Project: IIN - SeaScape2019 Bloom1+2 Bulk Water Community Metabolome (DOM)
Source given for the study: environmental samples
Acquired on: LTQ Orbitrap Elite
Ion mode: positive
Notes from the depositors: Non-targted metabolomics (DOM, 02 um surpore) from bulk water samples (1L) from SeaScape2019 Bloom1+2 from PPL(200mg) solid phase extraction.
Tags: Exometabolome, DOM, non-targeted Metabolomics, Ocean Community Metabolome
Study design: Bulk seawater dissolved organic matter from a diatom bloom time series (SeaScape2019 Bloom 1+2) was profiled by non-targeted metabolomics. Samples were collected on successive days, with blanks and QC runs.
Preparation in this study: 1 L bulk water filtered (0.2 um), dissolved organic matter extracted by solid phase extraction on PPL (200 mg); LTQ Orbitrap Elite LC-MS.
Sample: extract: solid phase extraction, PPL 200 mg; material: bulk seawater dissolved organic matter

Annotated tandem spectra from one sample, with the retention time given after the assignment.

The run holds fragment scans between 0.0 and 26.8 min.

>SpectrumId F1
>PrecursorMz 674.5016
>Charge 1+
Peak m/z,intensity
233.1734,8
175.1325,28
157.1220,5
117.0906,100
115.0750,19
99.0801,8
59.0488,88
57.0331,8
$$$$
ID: Best structure, with high confidence: PPG (11), CC(O)COC(C)COC(C)COC(C)COC(C)COC(C)COC(C)COC(C)COC(C)COC(C)COC(C)CO (C33H68O12, [M+NH4]+). Observed at 16.6 min.
Annotated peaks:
233.1734 = C12H25O4+
175.1325 = C9H19O3+
157.1220 = C9H17O2+
117.0906 = C6H13O2+
115.0750 = C6H11O2+
99.0801 = C6H11O+
59.0488 = C3H7O+
57.0331 = C3H5O+
Chance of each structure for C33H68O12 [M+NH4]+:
PPG (11), CC(O)COC(C)COC(C)COC(C)COC(C)COC(C)COC(C)COC(C)COC(C)COC(C)COC(C)CO 93%
not listed 7%

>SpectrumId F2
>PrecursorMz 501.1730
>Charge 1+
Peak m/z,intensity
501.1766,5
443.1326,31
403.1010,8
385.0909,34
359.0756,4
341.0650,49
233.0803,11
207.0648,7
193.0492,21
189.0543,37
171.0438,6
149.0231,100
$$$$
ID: The ion is C26H29O10+. Observed at 16.3 min.
Annotated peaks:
501.1766 = precursor
443.1326 = C23H23O9+
403.1010 = C20H19O9+
385.0909 = C20H17O8+
359.0756 = C18H15O8+
341.0650 = C18H13O7+
233.0803 = C13H13O4+
207.0648 = C11H11O4+
193.0492 = C10H9O4+
189.0543 = C11H9O3+
171.0438 = C11H7O2+
149.0231 = C8H5O3+

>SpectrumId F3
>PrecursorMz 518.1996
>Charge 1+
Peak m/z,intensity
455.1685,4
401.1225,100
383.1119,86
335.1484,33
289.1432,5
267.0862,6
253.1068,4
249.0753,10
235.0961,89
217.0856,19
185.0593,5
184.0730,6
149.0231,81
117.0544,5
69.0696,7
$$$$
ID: The ion is C26H32NO10+. Observed at 16.5 min.
Annotated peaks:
455.1685 = C25H27O8+
401.1225 = C21H21O8+
383.1119 = C21H19O7+
335.1484 = C18H23O6+
289.1432 = C17H21O4+
267.0862 = C13H15O6+
253.1068 = C13H17O5+
249.0753 = C13H13O5+
235.0961 = C13H15O4+
217.0856 = C13H13O3+
185.0593 = C12H9O2+
149.0231 = C8H5O3+
117.0544 = C5H9O3+
69.0696 = C5H9+

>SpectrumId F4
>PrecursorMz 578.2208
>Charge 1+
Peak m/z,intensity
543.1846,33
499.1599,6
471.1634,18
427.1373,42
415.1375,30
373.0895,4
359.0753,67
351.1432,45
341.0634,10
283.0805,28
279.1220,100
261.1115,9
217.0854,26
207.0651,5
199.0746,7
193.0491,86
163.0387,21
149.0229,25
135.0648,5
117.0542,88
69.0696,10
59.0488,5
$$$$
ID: Likely formula C28H32O12 ([M+NH4]+, ion C28H36NO12+). Observed at 16.6 min.
Annotated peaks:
543.1846 = C28H31O11+
499.1599 = C26H27O10+
471.1634 = C25H27O9+
427.1373 = C23H23O8+
415.1375 = C22H23O8+
373.0895 = C19H17O8+
359.0753 = C18H15O8+
351.1432 = C18H23O7+
341.0634 = C18H13O7+
283.0805 = C13H15O7+
279.1220 = C15H19O5+
261.1115 = C15H17O4+
217.0854 = C13H13O3+
207.0651 = C11H11O4+
199.0746 = C13H11O2+
193.0491 = C10H9O4+
163.0387 = C9H7O3+
149.0229 = C8H5O3+
135.0648 = C5H11O4+
117.0542 = C5H9O3+
69.0696 = C5H9+
59.0488 = C3H7O+

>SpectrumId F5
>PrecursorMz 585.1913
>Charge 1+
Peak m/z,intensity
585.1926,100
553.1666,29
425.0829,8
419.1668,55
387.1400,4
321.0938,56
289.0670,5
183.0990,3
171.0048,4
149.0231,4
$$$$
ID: Likely formula C28H34O12 ([M+Na]+, ion C28H34NaO12+). Observed at 16.2 min.
Annotated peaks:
585.1926 = precursor
553.1666 = C27H30NaO11+
425.0829 = C20H18NaO9+
419.1668 = C20H28NaO8+
387.1400 = C19H24NaO7+
321.0938 = C14H18NaO7+
289.0670 = C13H14NaO6+
183.0990 = C8H16NaO3+
149.0231 = C8H5O3+

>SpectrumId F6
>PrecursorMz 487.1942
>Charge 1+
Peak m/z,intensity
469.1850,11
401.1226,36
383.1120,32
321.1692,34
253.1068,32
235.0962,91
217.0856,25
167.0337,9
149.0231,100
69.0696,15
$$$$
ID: The ion is C26H31O9+. Observed at 16.8 min.
Annotated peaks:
469.1850 = C26H29O8+
401.1226 = C21H21O8+
383.1120 = C21H19O7+
321.1692 = C18H25O5+
253.1068 = C13H17O5+
235.0962 = C13H15O4+
217.0856 = C13H13O3+
167.0337 = C8H7O4+
149.0231 = C8H5O3+
69.0696 = C5H9+

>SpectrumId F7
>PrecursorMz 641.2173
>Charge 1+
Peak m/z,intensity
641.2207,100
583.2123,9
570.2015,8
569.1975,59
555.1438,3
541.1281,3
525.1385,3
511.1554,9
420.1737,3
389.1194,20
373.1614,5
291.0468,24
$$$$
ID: Likely formula C31H38O13 ([M+Na]+, ion C31H38NaO13+). Observed at 16.0 min.
Annotated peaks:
641.2207 = precursor
583.2123 = C29H36NaO11+
569.1975 = C28H34NaO11+
555.1438 = C26H28NaO12+
511.1554 = C25H28NaO10+
389.1194 = C18H22NaO8+
373.1614 = C19H26NaO6+
291.0468 = C12H12NaO7+

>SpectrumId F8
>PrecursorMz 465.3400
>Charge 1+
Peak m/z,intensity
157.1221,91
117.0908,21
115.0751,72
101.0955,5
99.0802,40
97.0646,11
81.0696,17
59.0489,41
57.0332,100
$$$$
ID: The ion is C24H49O8+. Observed at 16.2 min.
Annotated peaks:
157.1221 = C9H17O2+
117.0908 = C6H13O2+
115.0751 = C6H11O2+
101.0955 = C6H13O+
99.0802 = C6H11O+
97.0646 = C6H9O+
81.0696 = C6H9+
59.0489 = C3H7O+
57.0332 = C3H5O+

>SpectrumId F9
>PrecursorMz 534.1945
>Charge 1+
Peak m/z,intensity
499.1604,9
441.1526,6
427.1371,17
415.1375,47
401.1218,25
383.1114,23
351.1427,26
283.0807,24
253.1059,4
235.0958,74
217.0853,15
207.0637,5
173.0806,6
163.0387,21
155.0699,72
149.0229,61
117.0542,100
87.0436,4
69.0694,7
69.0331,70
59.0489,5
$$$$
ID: Likely formula C26H28O11 ([M+NH4]+, ion C26H32NO11+). Observed at 16.5 min.
Annotated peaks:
441.1526 = C24H25O8+
427.1371 = C23H23O8+
415.1375 = C22H23O8+
401.1218 = C21H21O8+
383.1114 = C21H19O7+
351.1427 = C18H23O7+
283.0807 = C13H15O7+
253.1059 = C13H17O5+
235.0958 = C13H15O4+
217.0853 = C13H13O3+
207.0637 = C11H11O4+
173.0806 = C8H13O4+
163.0387 = C9H7O3+
155.0699 = C8H11O3+
149.0229 = C8H5O3+
117.0542 = C5H9O3+
87.0436 = C4H7O2+
69.0694 = C5H9+
69.0331 = C4H5O+
59.0489 = C3H7O+

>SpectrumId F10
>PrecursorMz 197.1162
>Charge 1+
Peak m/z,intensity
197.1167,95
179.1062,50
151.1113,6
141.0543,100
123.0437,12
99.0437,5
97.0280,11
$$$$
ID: Likely formula C11H16O3 ([M+H]+, ion C11H17O3+). Observed at 16.4 min.
Annotated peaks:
197.1167 = precursor
179.1062 = C11H15O2+
151.1113 = C10H15O+
141.0543 = C7H9O3+
123.0437 = C7H7O2+
99.0437 = C5H7O2+
97.0280 = C5H5O2+
Chance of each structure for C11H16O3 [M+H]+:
5,5-dimethyl-2-(2-oxopropyl)cyclohexane-1,3-dione, CC(=O)CC1C(=O)CC(C)(C)CC1=O 7%
2-tert-butyl-4,8-dioxatricyclo[4.2.1.03,7]nonan-5-one, CC(C)(C)C1C2CC3C(=O)OC1C3O2 3%
not listed 90%

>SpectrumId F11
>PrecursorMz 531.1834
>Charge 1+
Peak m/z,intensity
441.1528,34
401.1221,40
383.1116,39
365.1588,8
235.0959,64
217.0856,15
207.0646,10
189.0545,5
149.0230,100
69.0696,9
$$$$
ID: Likely formula C27H30O11 ([M+H]+, ion C27H31O11+). Observed at 16.3 min.
Annotated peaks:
441.1528 = C24H25O8+
401.1221 = C21H21O8+
383.1116 = C21H19O7+
365.1588 = C19H25O7+
235.0959 = C13H15O4+
217.0856 = C13H13O3+
207.0646 = C11H11O4+
189.0545 = C11H9O3+
149.0230 = C8H5O3+
69.0696 = C5H9+

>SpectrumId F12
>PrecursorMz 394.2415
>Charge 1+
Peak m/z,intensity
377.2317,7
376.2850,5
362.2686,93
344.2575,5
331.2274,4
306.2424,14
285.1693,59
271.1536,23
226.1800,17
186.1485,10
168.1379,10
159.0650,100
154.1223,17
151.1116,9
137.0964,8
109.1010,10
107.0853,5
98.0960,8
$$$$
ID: Likely formula C18H32O8 ([M+NH4]+, ion C18H36NO8+). This ion alone may not settle the call. Observed at 16.1 min.
Annotated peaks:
285.1693 = C15H25O5+
226.1800 = C13H24NO2+
186.1485 = C10H20NO2+
168.1379 = C10H18NO+
159.0650 = C7H11O4+
154.1223 = C9H16NO+
151.1116 = C10H15O+
137.0964 = C9H13O+
109.1010 = C8H13+
107.0853 = C8H11+

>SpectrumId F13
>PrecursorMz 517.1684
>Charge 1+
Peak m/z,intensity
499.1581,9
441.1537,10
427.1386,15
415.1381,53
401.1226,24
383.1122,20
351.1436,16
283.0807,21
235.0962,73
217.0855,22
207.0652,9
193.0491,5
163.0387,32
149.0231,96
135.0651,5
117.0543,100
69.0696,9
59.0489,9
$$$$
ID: The ion is C26H29O11+. Observed at 16.5 min.
Annotated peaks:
499.1581 = C26H27O10+
441.1537 = C24H25O8+
427.1386 = C23H23O8+
415.1381 = C22H23O8+
401.1226 = C21H21O8+
383.1122 = C21H19O7+
351.1436 = C18H23O7+
283.0807 = C13H15O7+
235.0962 = C13H15O4+
217.0855 = C13H13O3+
207.0652 = C11H11O4+
193.0491 = C10H9O4+
163.0387 = C9H7O3+
149.0231 = C8H5O3+
135.0651 = C5H11O4+
117.0543 = C5H9O3+
69.0696 = C5H9+
59.0489 = C3H7O+

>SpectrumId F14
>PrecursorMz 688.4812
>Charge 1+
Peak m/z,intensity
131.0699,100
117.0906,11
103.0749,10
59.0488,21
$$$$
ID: Likely formula C33H66O13 ([M+NH4]+, ion C33H70NO13+). Observed at 16.4 min.
Annotated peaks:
131.0699 = C6H11O3+
117.0906 = C6H13O2+
103.0749 = C5H11O2+
59.0488 = C3H7O+
Chance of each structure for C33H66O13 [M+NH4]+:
CC(O)COC(C)COC(C)COC(C)COC(C)COC(C)COC(C)COC(C)COC(C)COC(C)COC(C)C(=O)O (in silico) 10%
CC(O)COC(C)COC(C)COC(C)COC(C)COC(C)COC(C)COC(C)COC(C)COC(C)COCCC(=O)O 8%
not listed 82%

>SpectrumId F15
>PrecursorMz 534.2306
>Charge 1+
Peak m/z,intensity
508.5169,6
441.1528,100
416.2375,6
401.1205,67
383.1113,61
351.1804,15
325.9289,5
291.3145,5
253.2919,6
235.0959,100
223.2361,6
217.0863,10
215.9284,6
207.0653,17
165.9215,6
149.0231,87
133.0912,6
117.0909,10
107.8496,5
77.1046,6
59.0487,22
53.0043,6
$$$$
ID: Likely formula C27H32O10 ([M+NH4]+, ion C27H36NO10+). Observed at 16.3 min.
Annotated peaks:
441.1528 = C24H25O8+
351.1804 = C19H27O6+
235.0959 = C13H15O4+
217.0863 = C13H13O3+
207.0653 = C11H11O4+
149.0231 = C8H5O3+
117.0909 = C6H13O2+
59.0487 = C3H7O+

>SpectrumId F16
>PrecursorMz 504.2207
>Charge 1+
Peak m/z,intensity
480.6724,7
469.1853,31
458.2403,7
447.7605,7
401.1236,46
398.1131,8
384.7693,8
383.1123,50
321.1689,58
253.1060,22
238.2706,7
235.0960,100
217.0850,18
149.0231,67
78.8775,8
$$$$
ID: Likely formula C26H30O9 ([M+NH4]+, ion C26H34NO9+). Observed at 16.8 min.
Annotated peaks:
469.1853 = C26H29O8+
321.1689 = C18H25O5+
253.1060 = C13H17O5+
235.0960 = C13H15O4+
217.0850 = C13H13O3+
149.0231 = C8H5O3+

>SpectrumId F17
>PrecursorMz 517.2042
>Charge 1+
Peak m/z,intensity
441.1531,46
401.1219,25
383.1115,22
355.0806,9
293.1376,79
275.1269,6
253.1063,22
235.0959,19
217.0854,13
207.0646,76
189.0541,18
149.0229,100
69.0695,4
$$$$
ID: The ion is C27H33O10+. Observed at 16.1 min.
Annotated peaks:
441.1531 = C24H25O8+
401.1219 = C21H21O8+
383.1115 = C21H19O7+
355.0806 = C19H15O7+
293.1376 = C16H21O5+
275.1269 = C16H19O4+
253.1063 = C13H17O5+
235.0959 = C13H15O4+
217.0854 = C13H13O3+
207.0646 = C11H11O4+
189.0541 = C11H9O3+
149.0229 = C8H5O3+
69.0695 = C5H9+

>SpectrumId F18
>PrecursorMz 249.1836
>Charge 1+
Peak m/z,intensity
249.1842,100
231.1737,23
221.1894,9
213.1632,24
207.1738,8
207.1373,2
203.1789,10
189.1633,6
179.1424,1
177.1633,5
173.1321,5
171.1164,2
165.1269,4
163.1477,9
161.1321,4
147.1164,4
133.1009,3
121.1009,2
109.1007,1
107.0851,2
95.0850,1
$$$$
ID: Likely formula C16H24O2 ([M+H]+, ion C16H25O2+). Observed at 16.2 min.
Annotated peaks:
249.1842 = precursor
231.1737 = C16H23O+
221.1894 = C15H25O+
213.1632 = C16H21+
207.1738 = C14H23O+
207.1373 = C13H19O2+
203.1789 = C15H23+
189.1633 = C14H21+
179.1424 = C12H19O+
177.1633 = C13H21+
173.1321 = C13H17+
171.1164 = C13H15+
165.1269 = C11H17O+
163.1477 = C12H19+
161.1321 = C12H17+
147.1164 = C11H15+
133.1009 = C10H13+
121.1009 = C9H13+
109.1007 = C8H13+
107.0851 = C8H11+
95.0850 = C7H11+

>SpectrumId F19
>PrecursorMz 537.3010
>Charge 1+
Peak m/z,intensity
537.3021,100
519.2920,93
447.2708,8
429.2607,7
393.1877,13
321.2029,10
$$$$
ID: Likely formula C27H46O9 ([M+Na]+, ion C27H46NaO9+). Observed at 16.0 min.
Annotated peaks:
537.3021 = precursor
519.2920 = C27H44NaO8+
447.2708 = C24H40NaO6+
429.2607 = C24H38NaO5+
393.1877 = C19H30NaO7+
321.2029 = C17H30NaO4+

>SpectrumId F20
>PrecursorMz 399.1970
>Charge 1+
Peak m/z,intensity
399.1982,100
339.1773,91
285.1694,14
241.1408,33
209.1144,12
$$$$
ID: Likely formula C18H32O8 ([M+Na]+, ion C18H32NaO8+). Observed at 16.1 min.
Annotated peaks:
399.1982 = precursor
339.1773 = C16H28NaO6+
285.1694 = C15H25O5+
241.1408 = C11H22NaO4+
209.1144 = C10H18NaO3+
Chance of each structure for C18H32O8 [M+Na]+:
COC(CCCCCCCC(=O)OC(COC(C)=O)COC(C)=O)OC (in silico) 9%
COC(CCCCCCCC(=O)OCC(COC(C)=O)OC(C)=O)OC (in silico) 6%
not listed 85%

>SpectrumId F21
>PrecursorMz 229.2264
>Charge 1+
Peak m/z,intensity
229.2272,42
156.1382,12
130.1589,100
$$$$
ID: Likely formula C13H28N2O ([M+H]+, ion C13H29N2O+). Observed at 16.8 min.
Annotated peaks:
229.2272 = precursor
156.1382 = C9H18NO+
130.1589 = C8H20N+
Chance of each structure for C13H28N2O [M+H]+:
1,1,3-tributylurea, CCCCNC(=O)N(CCCC)CCCC 28%
not listed 72%

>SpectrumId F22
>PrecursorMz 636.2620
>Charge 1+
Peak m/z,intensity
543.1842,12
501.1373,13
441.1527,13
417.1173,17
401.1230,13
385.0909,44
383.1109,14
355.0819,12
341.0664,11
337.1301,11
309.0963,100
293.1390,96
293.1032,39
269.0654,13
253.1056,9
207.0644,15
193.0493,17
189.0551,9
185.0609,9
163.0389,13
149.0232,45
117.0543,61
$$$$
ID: The ion is C31H42NO13+. Observed at 16.0 min.
Annotated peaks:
543.1842 = C28H31O11+
441.1527 = C24H25O8+
417.1173 = C21H21O9+
401.1230 = C21H21O8+
385.0909 = C20H17O8+
383.1109 = C21H19O7+
341.0664 = C21H11NO4+•
337.1301 = C20H19NO4+•
309.0963 = C15H17O7+
293.1032 = C18H15NO3+•
269.0654 = C12H13O7+
253.1056 = C13H17O5+
207.0644 = C11H11O4+
193.0493 = C10H9O4+
163.0389 = C9H7O3+
149.0232 = C8H5O3+
117.0543 = C5H9O3+
